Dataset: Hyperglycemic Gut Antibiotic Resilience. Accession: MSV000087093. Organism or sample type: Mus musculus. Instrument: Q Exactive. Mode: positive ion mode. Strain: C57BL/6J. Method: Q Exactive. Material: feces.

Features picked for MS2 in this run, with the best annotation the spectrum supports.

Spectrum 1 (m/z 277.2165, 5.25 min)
strong (>30%): 277.216 [precursor] 93.070 [C7H9+ loss of C11H20O2] 121.101 [C9H13+ loss of C9H16O2] 79.054 [C6H7+ loss of C12H22O2] 81.070 [C6H9+ loss of C12H20O2] 135.117 [C10H15+ loss of C8H14O2] 95.086 [C7H11+ loss of C11H18O2] 67.054 [C5H7+] 107.086 [C8H11+ loss of C10H18O2] 91.054 [C7H7+ loss of C11H22O2]
medium (5-30%): 157.050 109.101 [C8H13+ loss of C10H16O2] 105.070 [C8H9+ loss of C10H20O2] 55.055 [C4H7+] 259.206 [C18H27O+ loss of H2O] 133.101 [C10H13+ loss of C8H16O2] 149.132 [C11H17+ loss of C7H12O2] 69.070 [C5H9+] 119.086 [C9H11+ loss of C9H18O2] 131.086 [C10H11+ loss of C8H18O2] 71.049 [C4H7O+] 147.117 [C11H15+ loss of C7H14O2]
Tentative composition C18H29O2+.

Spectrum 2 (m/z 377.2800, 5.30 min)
strong (>30%): 377.280 [precursor] 359.269 [C22H35N2O2+ loss of H2O] 72.081 [C4H10N+] 81.070 [C6H9+] 79.054 [C6H7+] 93.070 [C7H9+] 214.123 67.054 [C5H7+]
medium (5-30%): 91.054 [C7H7+] 107.086 [C8H11+] 131.086 [C10H11+] 105.070 [C8H9+] 95.085 [C7H11+] 69.070 [C5H9+] 121.101 [C9H13+] 342.242 [C22H32NO2+ loss of H2O + NH3] 147.081 [C10H11O+] 55.055 [C4H7+] 117.070 [C9H9+] 119.086 [C9H11+] 109.101 [C8H13+] 95.049 [C6H7O+]
The ion is C22H37N2O3+.

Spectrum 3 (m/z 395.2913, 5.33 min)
strong (>30%): 395.290 [precursor] 70.065 [C4H8N+] 377.280 [C22H37N2O3+ loss of H2O]
medium (5-30%): 293.138 311.149 67.054 [C5H7+] 95.085 [C7H11+] 81.070 [C6H9+] 79.054 [C6H7+] 91.054 [C7H7+] 93.070 [C7H9+] 88.076 [C4H10NO+] 119.086 [C9H11+] 359.268 [C22H35N2O2+ loss of 2 H2O] 57.070 [C4H9+] 105.070 [C8H9+] 348.253 [C21H34NO3+ loss of CH5NO] 69.070 [C5H9+] 129.070 [C10H9+] 239.091 107.086 [C8H11+] 109.101 [C8H13+]
The ion is C22H39N2O4+.

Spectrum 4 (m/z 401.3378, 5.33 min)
strong (>30%): 401.336 [precursor] 72.081 [C4H10N+]
medium (5-30%): 81.070 [C6H9+] 383.326 [C22H43N2O3+ loss of H2O] 67.054 [C5H7+] 95.086 [C7H11+] 55.054 [C4H7+] 365.315 [C22H41N2O2+ loss of 2 H2O] 79.054 [C6H7+] 93.070 [C7H9+] 348.290 [C22H38NO2+ loss of 2 H2O + NH3] 69.070 [C5H9+] 70.065 [C4H8N+] 73.065 [C4H9O+] 105.070 [C8H9+] 133.101 [C10H13+] 84.081 [C5H10N+] 366.299 [C22H40NO3+ loss of H2O + NH3] 109.101 [C8H13+] 107.085 [C8H11+] 86.096 [C5H12N+] 91.054 [C7H7+]
Ion C22H45N2O4+, likely [M+H]+ of C22H44N2O4; structure open.

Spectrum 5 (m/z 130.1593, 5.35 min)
strong (>30%): 130.159 [precursor] 88.112 [C5H14N+ loss of C3H6]
medium (5-30%): 74.096 [C4H12N+ loss of C4H8] 57.070 [C4H9+ loss of C4H11N]
weak (<5%): 86.096 [C5H12N+ loss of C3H8] 84.081 84.045 67.054
The ion is C8H20N+.

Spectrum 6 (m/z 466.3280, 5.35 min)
strong (>30%): 110.071 [C5H8N3+] 466.328 [precursor]
medium (5-30%): 156.077 [C6H10N3O2+] 83.060 [C4H7N2+] 95.060 [C5H7N2+] 420.321 [C24H42N3O3+ loss of CH2O2] 93.045 [C5H5N2+] 112.087 [C5H10N3+]
weak (<5%): 86.096 [C5H12N+] 225.161 81.070 67.054 95.086 111.055 68.050 69.070
The ion is C25H44N3O5+.

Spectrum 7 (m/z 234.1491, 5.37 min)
strong (>30%): 234.149 [precursor]
medium (5-30%): 216.138 [C14H18NO+ loss of H2O] 148.076 [C9H10NO+ loss of C5H10O] 192.139 [C12H18NO+ loss of C2H2O] 201.115 86.096 [C5H12N+ loss of C9H8O2] 176.107 [C11H14NO+ loss of C3H6O] 59.049 [C3H7O+ loss of C11H13NO] 188.107 [C12H14NO+ loss of C2H6O] 150.091 [C9H12NO+ loss of C5H8O] 137.084 173.083
weak (<5%): 120.081 [C8H10N+ loss of C6H10O2] 164.108 [C10H14NO+ loss of C4H6O] 122.060 [C7H8NO+ loss of C7H12O] 162.092 [C10H12NO+ loss of C4H8O] 190.124 [C12H16NO+ loss of C2H4O] 163.099 192.101 [C11H14NO2+ loss of C3H6] 147.067 149.059 [C9H9O2+ loss of C5H11N] 133.052
The ion is C14H20NO2+.

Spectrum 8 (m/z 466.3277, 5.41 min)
strong (>30%): 110.071 [C5H8N3+] 466.328 [precursor]
medium (5-30%): 156.077 [C6H10N3O2+] 95.060 [C5H7N2+] 83.060 [C4H7N2+] 420.322 [C24H42N3O3+ loss of CH2O2] 93.045 [C5H5N2+] 86.096 [C5H12N+] 81.070 [C6H9+]
weak (<5%): 95.085 [C7H11+] 112.087 [C5H10N3+] 225.159 [C12H21N2O2+] 67.054 [C5H7+] 105.070 [C8H9+] 79.054 69.070 93.070 253.155 107.086 55.054 91.054 84.081
The ion is C25H44N3O5+.

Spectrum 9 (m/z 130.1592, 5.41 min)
strong (>30%): 130.159 [precursor] 88.112 [C5H14N+ loss of C3H6]
medium (5-30%): 74.096 [C4H12N+ loss of C4H8] 57.070 [C4H9+ loss of C4H11N]
weak (<5%): 87.004 84.044 84.081 86.096 112.076
The ion is C8H20N+.

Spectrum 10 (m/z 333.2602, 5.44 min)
strong (>30%): 279.229 [C18H31O2+ loss of 3 H2O] 81.069 [C6H9+] 95.085 [C7H11+] 67.054 [C5H7+] 109.100 [C8H13+] 93.069 [C7H9+]
medium (5-30%): 69.069 [C5H9+] 261.219 [C18H29O+ loss of H8O4] 121.100 [C9H13+] 79.053 [C6H7+] 55.054 [C4H7+] 123.116 [C9H15+] 107.084 [C8H11+] 297.240 [C18H33O3+ loss of 2 H2O] 83.085 [C6H11+] 135.115 [C10H15+ loss of C8H22O5] 243.207 105.069 [C8H9+] 137.131 [C10H17+ loss of C8H20O5] 97.100 [C7H13+] 119.084 [C9H11+] 71.048 [C4H7O+]
Ion C18H37O5+, likely [M+H]+ of C18H36O5; structure open. Likely class: Fatty Acyls.
Chance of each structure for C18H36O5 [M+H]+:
CCCCCC(O)C(O)CC(O)CCCCCCCCC(=O)O (in silico) 0.05
9,10,13-trihydroxystearic acid, CCCCCC(O)CCC(O)C(O)CCCCCCCC(=O)O 0.04
9,12,13-trihydroxyoctadecanoic acid, CCCCCC(O)C(O)CCC(O)CCCCCCCC(=O)O (in silico) 0.03
something else 0.88

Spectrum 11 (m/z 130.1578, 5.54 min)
strong (>30%): 130.158 [precursor] 88.111 [C5H14N+ loss of C3H6]
medium (5-30%): 74.096 [C4H12N+ loss of C4H8] 57.069 [C4H9+ loss of C4H11N]
weak (<5%): 86.096 [C5H12N+ loss of C3H8] 84.080 84.044
The ion is C8H20N+.

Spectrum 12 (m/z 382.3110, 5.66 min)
strong (>30%): 72.080 [C4H10N+] 382.310 [precursor] 364.301 [C26H38N+ loss of H2O]
medium (5-30%): 363.296 70.065 [C4H8N+] 67.054 [C5H7+] 91.053 [C7H7+] 81.069 [C6H9+] 69.069 [C5H9+] 55.054 [C4H7+] 93.069 [C7H9+] 347.274 [C26H35+ loss of H2O + NH3] 79.053 [C6H7+] 95.085 [C7H11+] 107.084 [C8H11+] 71.049 [C4H7O+] 73.083 105.069 [C8H9+] 113.059 119.084 [C9H11+] 346.271 121.100 [C9H13+]
Level 4: C26H40NO+.
